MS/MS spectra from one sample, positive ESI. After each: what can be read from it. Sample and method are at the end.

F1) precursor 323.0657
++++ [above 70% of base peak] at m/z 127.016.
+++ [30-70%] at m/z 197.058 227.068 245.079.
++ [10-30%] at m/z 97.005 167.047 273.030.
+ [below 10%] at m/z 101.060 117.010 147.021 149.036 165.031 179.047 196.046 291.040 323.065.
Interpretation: Ion formula probably C8H21O9P2+. Retention time: 142 s.
Assigned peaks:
- m/z 323.065 precursor
- m/z 291.040 C7H17O8P2+
- m/z 273.030 C7H15O7P2+
- m/z 227.068 C7H16O6P+
- m/z 197.058 C6H14O5P+
- m/z 179.047 C6H12O4P+
- m/z 167.047 C5H12O4P+
- m/z 149.036 C5H10O3P+
- m/z 127.016 C2H8O4P+
- m/z 101.060 C5H9O2+
- m/z 97.005 CH6O3P+

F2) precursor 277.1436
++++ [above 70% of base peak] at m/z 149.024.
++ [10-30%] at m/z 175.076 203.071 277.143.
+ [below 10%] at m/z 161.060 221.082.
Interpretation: Likely formula C16H20O4 ([M+H]+, ion C16H21O4+). Retention time: 235 s.
Assigned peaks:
- m/z 277.143 precursor
- m/z 203.071 C12H11O3+
- m/z 175.076 C11H11O2+
- m/z 149.024 C8H5O3+

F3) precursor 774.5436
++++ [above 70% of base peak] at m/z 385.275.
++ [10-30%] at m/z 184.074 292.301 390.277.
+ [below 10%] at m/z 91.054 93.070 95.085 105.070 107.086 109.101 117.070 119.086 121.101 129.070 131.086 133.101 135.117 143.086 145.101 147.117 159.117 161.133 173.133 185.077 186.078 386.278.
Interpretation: Lipid PE O-40:8 (C45H76NO7P, [M+H]+), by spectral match. Retention time: 1190 s.
Assigned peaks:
- m/z 390.277 C20H41NO4P+
- m/z 385.275 C25H37O3+
- m/z 292.301 C20H38N+
- m/z 184.074 C5H15NO4P+
- m/z 173.133 C13H17+
- m/z 161.133 C12H17+
- m/z 159.117 C12H15+
- m/z 147.117 C11H15+
- m/z 145.101 C11H13+
- m/z 143.086 C11H11+
- m/z 135.117 C10H15+
- m/z 133.101 C10H13+
- m/z 131.086 C10H11+
- m/z 129.070 C10H9+
- m/z 121.101 C9H13+
- m/z 119.086 C9H11+
- m/z 117.070 C9H9+
- m/z 109.101 C8H13+
- m/z 107.086 C8H11+
- m/z 105.070 C8H9+
- m/z 95.085 C7H11+
- m/z 93.070 C7H9+
- m/z 91.054 C7H7+

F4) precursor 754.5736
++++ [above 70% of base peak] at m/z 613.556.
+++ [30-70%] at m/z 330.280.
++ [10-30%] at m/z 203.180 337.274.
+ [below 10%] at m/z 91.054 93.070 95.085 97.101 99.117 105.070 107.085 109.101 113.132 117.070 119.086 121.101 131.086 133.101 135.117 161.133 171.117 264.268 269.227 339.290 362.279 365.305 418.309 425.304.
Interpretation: [M+H]+ of PE O-38:4, C43H80NO7P. Retention time: 1325 s.
Assigned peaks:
- m/z 613.556 C41H73O3+
- m/z 425.304 C21H46O6P+
- m/z 418.309 C22H45NO4P+
- m/z 339.290 C21H39O3+
- m/z 337.274 C21H37O3+
- m/z 330.280 C22H36NO+
- m/z 269.227 C20H29+
- m/z 264.268 C18H34N+
- m/z 203.180 C15H23+
- m/z 135.117 C10H15+
- m/z 133.101 C10H13+
- m/z 131.086 C10H11+
- m/z 121.101 C9H13+
- m/z 119.086 C9H11+
- m/z 109.101 C8H13+
- m/z 107.085 C8H11+
- m/z 105.070 C8H9+
- m/z 99.117 C7H15+
- m/z 97.101 C7H13+
- m/z 95.085 C7H11+
- m/z 93.070 C7H9+
- m/z 91.054 C7H7+

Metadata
Sample origin: Homo sapiens
MS platform: LTQ Velos ETD
Sample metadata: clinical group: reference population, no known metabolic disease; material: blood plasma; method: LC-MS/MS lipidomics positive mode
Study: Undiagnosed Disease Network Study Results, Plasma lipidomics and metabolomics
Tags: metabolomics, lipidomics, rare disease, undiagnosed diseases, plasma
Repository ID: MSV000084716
